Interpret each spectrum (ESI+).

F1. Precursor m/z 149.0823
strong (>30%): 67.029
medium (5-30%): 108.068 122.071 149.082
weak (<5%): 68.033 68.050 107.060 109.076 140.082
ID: Composition C7H9N4+; not identified further. RT 435 s.
Peaks:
  149.082: precursor
  122.071: C6H8N3+ (HCN lost)
  108.068: C6H8N2+•
  107.060: C6H7N2+ (CH2N2 lost)
  68.050: C4H6N+ (C3H3N3 lost)
  67.029: C3H3N2+ (C4H6N2 lost)

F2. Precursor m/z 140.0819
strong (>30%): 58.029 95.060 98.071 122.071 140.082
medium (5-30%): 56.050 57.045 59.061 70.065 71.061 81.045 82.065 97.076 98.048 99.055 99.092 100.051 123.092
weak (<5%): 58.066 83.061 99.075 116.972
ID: Ion C6H10N3O+, likely [M+H]+ of C6H9N3O; structure open. RT 436 s.
Peaks:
  140.082: precursor
  122.071: C6H8N3+ (H2O lost)
  100.051: C3H6N3O+ (C3H4 lost)
  99.055: C4H7N2O+ (C2H3N lost)
  98.071: C4H8N3+ (C2H2O lost)
  97.076: C5H9N2+ (HNCO lost)
  95.060: C5H7N2+ (CH3NO lost)
  83.061: C4H7N2+ (C2H3NO lost)
  82.065: C5H8N+ (CH2N2O lost)
  81.045: C4H5N2+ (C2H5NO lost)
  71.061: C3H7N2+ (C3H3NO lost)
  70.065: C4H8N+ (C2H2N2O lost)
  59.061: C2H7N2+ (C4H3NO lost)
  58.029: C2H4NO+ (C4H6N2 lost)
  57.045: C2H5N2+ (C4H5NO lost)
  56.050: C3H6N+ (C3H4N2O lost)

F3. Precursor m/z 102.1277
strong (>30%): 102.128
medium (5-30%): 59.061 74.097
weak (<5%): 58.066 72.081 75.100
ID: Composition C6H16N+; not identified further. May be an in-source fragment. RT 438 s.
Peaks:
  102.128: precursor
  74.097: C4H12N+ (C2H4 lost)
  72.081: C4H10N+ (C2H6 lost)
  58.066: C3H8N+ (C3H8 lost)

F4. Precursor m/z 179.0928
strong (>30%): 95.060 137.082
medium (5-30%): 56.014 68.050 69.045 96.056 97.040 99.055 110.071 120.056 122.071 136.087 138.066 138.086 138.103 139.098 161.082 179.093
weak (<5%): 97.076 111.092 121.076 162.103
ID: Composition C8H11N4O+; not identified further. RT 440 s.
Peaks:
  179.093: precursor
  161.082: C8H9N4+ (H2O lost)
  138.066: C6H8N3O+ (C2H3N lost)
  137.082: C6H9N4+ (C2H2O lost)
  136.087: C7H10N3+ (HNCO lost)
  122.071: C6H8N3+ (C2H3NO lost)
  121.076: C7H9N2+ (CH2N2O lost)
  120.056: C6H6N3+ (C2H5NO lost)
  111.092: C6H11N2+ (C2N2O lost)
  110.071: C5H8N3+ (C3H3NO lost)
  99.055: C4H7N2O+ (C4H4N2 lost)
  97.076: C5H9N2+ (C3H2N2O lost)
  97.040: C4H5N2O+ (C4H6N2 lost)
  96.056: C4H6N3+ (C4H5NO lost)
  95.060: C5H7N2+ (C3H4N2O lost)
  69.045: C3H5N2+
  68.050: C4H6N+
  56.014: C2H2NO+

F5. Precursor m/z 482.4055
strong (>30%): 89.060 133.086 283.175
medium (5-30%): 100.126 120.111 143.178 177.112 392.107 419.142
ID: Ion C25H56NO7+, likely [M+NH4]+ of C25H52O7; structure open. RT 440 s.
Possible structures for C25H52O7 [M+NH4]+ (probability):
  CCCCCCCCCCCCCOCCOCCOCCOCCOCCOCCO 0.28
  CCCCCCCCCCCC(C)OCCOCCOCCOCCOCCOCCO (in silico) 0.06
  not listed 0.66
Peaks:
  283.175: C12H27O7+

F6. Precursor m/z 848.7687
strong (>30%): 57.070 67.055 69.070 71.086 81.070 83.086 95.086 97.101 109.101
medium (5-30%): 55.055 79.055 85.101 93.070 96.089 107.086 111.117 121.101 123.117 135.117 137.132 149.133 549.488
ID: Tentative composition C53H102NO6+. RT 443 s.
Peaks:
  549.488: C35H65O4+
  149.133: C11H17+
  137.132: C10H17+
  135.117: C10H15+
  123.117: C9H15+
  121.101: C9H13+
  111.117: C8H15+
  109.101: C8H13+
  107.086: C8H11+
  97.101: C7H13+
  95.086: C7H11+
  93.070: C7H9+
  85.101: C6H13+
  83.086: C6H11+
  81.070: C6H9+
  79.055: C6H7+
  71.086: C5H11+
  69.070: C5H9+
  67.055: C5H7+
  57.070: C4H9+
  55.055: C4H7+

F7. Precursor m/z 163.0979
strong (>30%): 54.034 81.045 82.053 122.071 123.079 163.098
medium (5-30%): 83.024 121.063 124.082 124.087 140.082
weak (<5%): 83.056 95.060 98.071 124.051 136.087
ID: Composition C8H11N4+; not identified further. RT 443 s.
Peaks:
  163.098: precursor
  136.087: C7H10N3+ (HCN lost)
  124.087: C6H10N3+ (C2HN lost)
  123.079: C6H9N3+•
  122.071: C6H8N3+ (C2H3N lost)
  98.071: C4H8N3+ (C4H3N lost)
  81.045: C4H5N2+ (C4H6N2 lost)
  54.034: C3H4N+

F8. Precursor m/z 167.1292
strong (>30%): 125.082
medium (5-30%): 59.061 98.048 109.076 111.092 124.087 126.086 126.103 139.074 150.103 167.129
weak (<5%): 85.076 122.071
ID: Composition C8H15N4+; not identified further. RT 443 s.
Peaks:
  167.129: precursor
  150.103: C8H12N3+ (NH3 lost)
  126.103: C6H12N3+ (C2H3N lost)
  125.082: C5H9N4+ (C3H6 lost)
  124.087: C6H10N3+ (C2H5N lost)
  111.092: C6H11N2+ (C2H4N2 lost)
  109.076: C6H9N2+ (C2H6N2 lost)
  59.061: C2H7N2+

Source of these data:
Mass spectrometer: Q Exactive
Run type: blank
Method: no injection blank
Accession: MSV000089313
